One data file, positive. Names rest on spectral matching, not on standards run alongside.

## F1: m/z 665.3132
70.066	67	C4H8N+
85.028	1
86.097	28	C5H12N+
116.071	1
127.087	2
136.076	39	C8H10NO+
141.066	1
155.082	2
159.077	4
171.076	1
183.113	5	C9H15N2O2+
183.150	2
187.072	2
201.123	8	C9H17N2O3+
203.103	100	C8H15N2O4+
204.138	3
207.113	6	C11H15N2O2+
229.118	47	C10H17N2O4+
249.159	2
254.151	2
261.125	2
300.156	25	C13H22N3O5+
350.136	3
366.166	5	C17H24N3O6+
417.214	2
418.198	2
435.226	5
463.222	2
Result: Ion C30H45N6O11+, likely [M+H]+ of C30H44N6O11; structure open. (p = 1.00). Elutes at 4.1 min.
Chance of each structure for C30H44N6O11 [M+H]+: CC(C)CC(N)C(=O)NC(CC(=O)O)C(=O)NC(C)C(=O)NC(Cc1ccc(O)cc1)C(=O)N1CCCC1C(=O)NC(CO)C(=O)O (in silico) 0.14 | other 0.86

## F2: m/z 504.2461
70.065	61	C4H8N+
72.081	1
84.044	2
86.097	4	C5H12N+
101.071	1
115.087	1
129.102	1
130.050	10	C5H8NO3+
136.076	6	C8H10NO+
147.077	36	C5H11N2O3+
227.103	8	C10H15N2O4+
233.129	12	C13H17N2O2+
244.129	100	C10H18N3O4+
261.123	4
407.193	1
504.250	1	C24H34N5O7+ precursor
Result: Composition C24H34N5O7+; not identified further. (p = 1.00). Elutes at 4.2 min.

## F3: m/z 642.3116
70.066	100	C4H8N+
72.081	4	C4H10N+
84.045	3
84.081	6	C5H10N+
86.060	4
86.097	56	C5H12N+
110.071	5	C5H8N3+
115.087	5	C5H11N2O+
116.071	7	C5H10NO2+
125.071	4	C6H9N2O+
129.102	6	C6H13N2O+
157.061	3
167.082	17	C8H11N2O2+
171.077	4	C7H11N2O3+
175.072	4
183.150	3
184.108	15	C8H14N3O2+
195.077	5	C9H11N2O3+
196.060	7	C9H10NO4+
203.068	4
212.103	97	C9H14N3O3+
213.087	11	C9H13N2O4+
215.140	9	C10H19N2O3+
217.119	5	C9H17N2O4+
230.114	8	C9H16N3O4+
310.140	5
314.172	7
327.167	59	C14H23N4O5+
Result: Composition C27H44N7O11+; not identified further. Likely class: Polypeptides. (p = 0.93). Elutes at 4.3 min.

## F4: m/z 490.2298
60.045	1
70.066	76	C4H8N+
71.069	1
72.081	13	C4H10N+
84.045	2
84.081	2
86.060	15	C4H8NO+
86.097	9	C5H12N+
101.071	1
106.050	3
110.071	2
116.071	3
120.081	3
127.087	100	C6H11N2O+
129.102	3
136.076	3
143.082	6	C6H11N2O2+
155.082	39	C7H11N2O2+
171.077	8	C7H11N2O3+
173.093	2
212.141	2
223.108	1
235.144	1
244.131	2
268.129	2
325.153	3
336.156	9	C16H22N3O5+ (C7H10N2O2 lost)
490.229	3	C23H32N5O7+ precursor
Result: Ion C23H32N5O7+, likely [M+H]+ of C23H31N5O7; structure open. (p = 0.98). Elutes at 4.2 min.
Chance of each structure for C23H31N5O7 [M+H]+: NCC(=O)N1CCCC1C(=O)N1CC(O)CC1C(=O)NCC(=O)NC(Cc1ccccc1)C(=O)O (in silico) 0.21 | other 0.79

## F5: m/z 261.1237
70.065	80	C4H8N+ pyrrolinium (proline/pyrrolidine immonium)
86.060	1
91.054	1
98.060	15	C5H8NO+ (C9H9NO2 lost)
107.049	25	C7H7O+ hydroxybenzyl
113.071	3	C5H9N2O+ (C9H8O2 lost)
119.049	2	C8H7O+ (C6H10N2O2 lost)
120.081	3
136.076	89	C8H10NO+ tyrosine immonium
147.044	5	C9H7O2+ (C5H10N2O lost)
154.074	6
155.082	15	C7H11N2O2+ (piece *C1N=C(O)C2CCCN2C1=O)
188.107	3	C12H14NO+ (C2H3NO2 lost)
233.129	10	C13H17N2O2+ (CO lost)
261.124	100	C14H17N2O3+ precursor
Result: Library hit: cyclo(tyrosyl-prolyl); C14H16N2O3; [M+H]+; C1CCC2C(O)=NC(Cc3ccc(O)cc3)C(=O)N12. Elutes at 4.1 min.

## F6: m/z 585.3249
70.066	100	C4H8N+
72.081	7	C4H10N+
84.045	7	C4H6NO+
86.097	52	C5H12N+
101.071	11	C4H9N2O+
102.055	3
115.087	6	C5H11N2O+
118.086	8	C5H12NO2+
129.102	2
131.118	18	C6H15N2O+
183.113	5	C9H15N2O2+
183.149	7	C10H19N2O+
197.129	2
198.124	4
199.108	31	C9H15N2O3+
208.096	5
211.144	4	C11H19N2O2+
225.124	7	C11H17N2O3+
226.119	13	C10H16N3O3+
227.103	40	C10H15N2O4+
229.119	17	C10H17N2O4+
242.150	12	C11H20N3O3+
245.114	2
247.129	4
326.171	3
344.182	66	C15H26N3O6+
355.161	2
357.178	2
Result: Ion C26H45N6O9+, likely [M+H]+ of C26H44N6O9; structure open. (p = 0.97). Elutes at 4.2 min.
Chance of each structure for C26H44N6O9 [M+H]+: CC(C)CC(N)C(=O)NC(CCC(N)=O)C(=O)N1CCCC1C(=O)NC(CCC(=O)O)C(=O)NC(C(=O)O)C(C)C (in silico) 0.10 | other 0.90

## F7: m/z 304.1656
55.055	5	C4H7+
70.065	5	C4H8N+
72.081	97	C4H10N+ valine immonium
84.081	2	C5H10N+
86.097	6	C5H12N+
110.071	2	C5H8N3+ (C11H14O3 lost)
116.071	2	C5H10NO2+ (C11H12N2O lost)
120.081	2	C8H10N+ (C8H12N2O3 lost)
127.087	6	C6H11N2O+ (C10H11NO2 lost)
129.102	1	C6H13N2O+ (C10H9NO2 lost)
130.065	2	C9H8N+ indolylmethyl (quinolinium)
132.081	2	C9H10N+ (piece *Cc1c[nH]c2ccccc12)
136.076	1	C8H10NO+ (C8H12N2O2 lost)
144.081	2	C10H10N+ (C6H12N2O3 lost)
146.060	9	C9H8NO+ (C7H14N2O2 lost)
159.092	4	C10H11N2+ tryptophan immonium
170.060	1	C11H8NO+ (C5H14N2O2 lost)
188.071	100	C11H10NO2+ (piece *C(Cc1c[nH]c2ccccc12)C(=O)O)
205.097	72	C11H13N2O2+ (piece *NC(Cc1c[nH]c2ccccc12)C(=O)O)
242.091	1
258.161	1	C15H20N3O+ (CH2O2 lost)
263.130	2
287.139	1	C16H19N2O3+ (NH3 lost)
304.166	17	C16H22N3O3+ precursor
Result: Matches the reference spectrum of Val-trp. Formula C16H21N3O3, ion [M+H]+, structure CC(C)C(N)C(=O)NC(Cc1c[nH]c2ccccc12)C(=O)O. Elutes at 4.2 min.

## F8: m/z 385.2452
70.065	86	C4H8N+
72.081	7	C4H10N+
74.060	1
84.045	2
84.081	3
86.097	23	C5H12N+
102.055	1
102.091	2
110.071	1
116.071	2
120.066	3
120.081	1
127.087	25	C6H11N2O+
129.102	2
143.118	3
155.082	23	C7H11N2O2+
169.134	9	C9H17N2O+
171.113	3
197.129	2
215.139	100	C10H19N2O3+ (C8H14N2O2 lost)
226.155	2
229.155	5	C11H21N2O3+ (C7H12N2O2 lost)
254.150	3
268.166	2
272.161	15	C12H22N3O4+ (C6H11NO lost)
286.177	1
339.239	1
385.246	4	C18H33N4O5+ precursor
Result: Ion C18H33N4O5+, likely [M+H]+ of C18H32N4O5; structure open. Likely class: Polypeptides. (p = 0.98). Elutes at 4.3 min.
Chance of each structure for C18H32N4O5 [M+H]+: CC(C)CC(N)C(=O)NCC(=O)N1CCCC1C(=O)NC(C(=O)O)C(C)C (in silico) 0.11 | CCC(C)C(N)C(=O)NCC(=O)N1CCCC1C(=O)NC(C(=O)O)C(C)C (in silico) 0.09 | other 0.80

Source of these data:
Organism or sample type: Bacteroides thetaiotaomicron
Acquired on: Q Exactive
Sample: treatment: Buns extract; extract: C18 SPE, methanol-water (1:1); medium: PSB; method: C18 reverse phase, positive mode, Q Exactive; strain: VPI-5482; time: 72 h
Dataset: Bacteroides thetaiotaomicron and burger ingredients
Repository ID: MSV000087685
